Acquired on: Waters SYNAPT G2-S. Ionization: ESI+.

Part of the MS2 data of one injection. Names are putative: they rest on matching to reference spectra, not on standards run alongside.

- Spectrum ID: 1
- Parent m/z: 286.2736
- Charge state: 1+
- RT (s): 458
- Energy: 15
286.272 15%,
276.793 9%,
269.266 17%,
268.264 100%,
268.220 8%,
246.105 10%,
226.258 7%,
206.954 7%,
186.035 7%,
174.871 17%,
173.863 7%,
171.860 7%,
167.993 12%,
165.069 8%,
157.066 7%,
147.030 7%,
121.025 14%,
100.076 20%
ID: Ion formula C17H36NO2+; adduct and structure open. (p = 0.90).
Fragment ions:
  100.076: C5H10NO+ loss of C12H26O
  268.264: C17H34NO+ loss of H2O
  286.272: precursor

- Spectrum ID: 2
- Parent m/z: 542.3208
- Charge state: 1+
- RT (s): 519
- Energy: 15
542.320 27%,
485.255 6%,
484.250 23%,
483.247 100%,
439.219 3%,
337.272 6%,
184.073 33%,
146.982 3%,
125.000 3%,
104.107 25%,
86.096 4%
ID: C26H50NNaO7P+; most likely C26H50NO7P as [M+Na]+. No structure assigned. (p = 0.98).
Fragment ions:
  86.096: C5H12N+
  104.107: C5H14NO+
  483.247: C23H41NaO7P+ loss of C3H9N
  542.320: precursor

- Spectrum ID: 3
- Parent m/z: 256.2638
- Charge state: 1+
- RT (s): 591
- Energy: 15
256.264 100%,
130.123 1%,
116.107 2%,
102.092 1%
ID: Ion formula C16H34NO+; adduct and structure open. (p = 0.99).
Candidates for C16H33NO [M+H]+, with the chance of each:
  N-(9-methyldecyl)pentanamide, CCCCC(=O)NCCCCCCCCC(C)C (0.35)
  N-undecylpentanamide, CCCCCCCCCCCNC(=O)CCCC (0.12)
  N,N-dimethyltetradecanamide, CCCCCCCCCCCCCC(=O)N(C)C (0.10)
  amylamine-C11:0, CCCCCCCCCCC(=O)NCCCCC (0.05)
  not listed (0.38)
Fragment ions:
  102.092: C5H12NO+ loss of C11H22
  116.107: C6H14NO+ loss of C10H20
  130.123: C7H16NO+ loss of C9H18
  256.264: precursor

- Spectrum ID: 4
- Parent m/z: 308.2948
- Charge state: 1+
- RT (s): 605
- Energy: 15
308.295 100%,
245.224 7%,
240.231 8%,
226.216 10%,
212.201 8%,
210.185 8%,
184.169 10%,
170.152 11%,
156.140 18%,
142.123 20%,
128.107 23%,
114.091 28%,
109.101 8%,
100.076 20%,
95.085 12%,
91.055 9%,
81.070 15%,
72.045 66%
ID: Ion formula C20H38NO+; adduct and structure open. Class: Fatty Acyls. (p = 1.00).
Fragment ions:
  72.045: C3H6NO+
  81.070: C6H9+
  91.055: C7H7+
  95.085: C7H11+
  100.076: C5H10NO+
  109.101: C8H13+ loss of C12H25NO
  114.091: C6H12NO+ loss of C14H26
  128.107: C7H14NO+ loss of C13H24
  142.123: C8H16NO+ loss of C12H22
  156.140: C9H18NO+ loss of C11H20
  184.169: C11H22NO+ loss of C9H16
  210.185: C13H24NO+ loss of C7H14
  212.201: C13H26NO+ loss of C7H12
  226.216: C14H28NO+ loss of C6H10
  308.295: precursor

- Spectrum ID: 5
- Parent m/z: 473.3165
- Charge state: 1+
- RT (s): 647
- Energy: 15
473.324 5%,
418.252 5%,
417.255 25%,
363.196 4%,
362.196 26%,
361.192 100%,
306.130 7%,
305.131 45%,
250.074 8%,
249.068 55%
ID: C29H46O3P+; most likely C29H45O3P as [M+H]+. No structure assigned. (p = 0.93).
Candidates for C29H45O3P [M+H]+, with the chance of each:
  CC(C)(C)c1ccc(OP(C)(=O)Oc2ccc(C(C)(C)C)cc2C(C)(C)C)c(C(C)(C)C)c1 (0.25)
  bis(2,4-ditert-butylphenyl) methyl phosphite, COP(Oc1ccc(C(C)(C)C)cc1C(C)(C)C)Oc1ccc(C(C)(C)C)cc1C(C)(C)C (0.14)
  Cc1cc(C(C)(C)C)c(OP(O)Oc2ccc(C(C)(C)C)cc2C(C)(C)C)c(C(C)(C)C)c1 (0.11)
  not listed (0.50)
Fragment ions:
  249.068: C13H14O3P+
  305.131: C17H22O3P+ loss of C12H24
  361.192: C21H30O3P+ loss of C8H16
  417.255: C25H38O3P+ loss of C4H8
  473.324: precursor

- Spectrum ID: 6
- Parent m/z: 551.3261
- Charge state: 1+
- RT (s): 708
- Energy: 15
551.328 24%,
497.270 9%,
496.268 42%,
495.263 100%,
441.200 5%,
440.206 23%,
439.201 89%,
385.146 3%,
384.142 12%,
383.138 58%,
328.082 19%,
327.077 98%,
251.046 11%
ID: Formula only (level 4): ion C29H40FN8O2+; adduct uncertain.
Fragment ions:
  327.077: C13H8FN8O2+
  383.138: C17H16FN8O2+ loss of C12H24
  439.201: C21H24FN8O2+ loss of C8H16
  495.263: C25H32FN8O2+ loss of C4H8
  551.328: precursor

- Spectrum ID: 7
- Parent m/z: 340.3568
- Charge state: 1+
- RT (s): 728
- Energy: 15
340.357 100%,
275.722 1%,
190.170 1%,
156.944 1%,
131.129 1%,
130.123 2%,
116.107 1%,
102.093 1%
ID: C22H46NO+; most likely C22H45NO as [M+H]+. No structure assigned. (p = 0.96).
Candidates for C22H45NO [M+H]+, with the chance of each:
  N,N-dimethylicosanamide, CCCCCCCCCCCCCCCCCCCC(=O)N(C)C (0.46)
  not listed (0.54)
Fragment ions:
  102.093: C5H12NO+
  116.107: C6H14NO+
  130.123: C7H16NO+
  340.357: precursor

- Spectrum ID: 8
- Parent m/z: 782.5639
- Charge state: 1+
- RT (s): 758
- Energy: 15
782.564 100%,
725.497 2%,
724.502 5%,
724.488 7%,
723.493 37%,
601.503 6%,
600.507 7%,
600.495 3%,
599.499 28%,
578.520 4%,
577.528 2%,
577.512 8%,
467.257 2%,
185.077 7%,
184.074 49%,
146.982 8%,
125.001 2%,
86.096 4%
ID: [M+Na]+ of C42H82NO8P. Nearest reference: PC 34:1; the fit is partial. Only the total of carbons and double bonds is known.
Fragment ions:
  86.096: C5H12N+
  146.982: C2H5NaO4P+
  723.493: C39H73NaO8P+ loss of C3H9N
  782.564: precursor
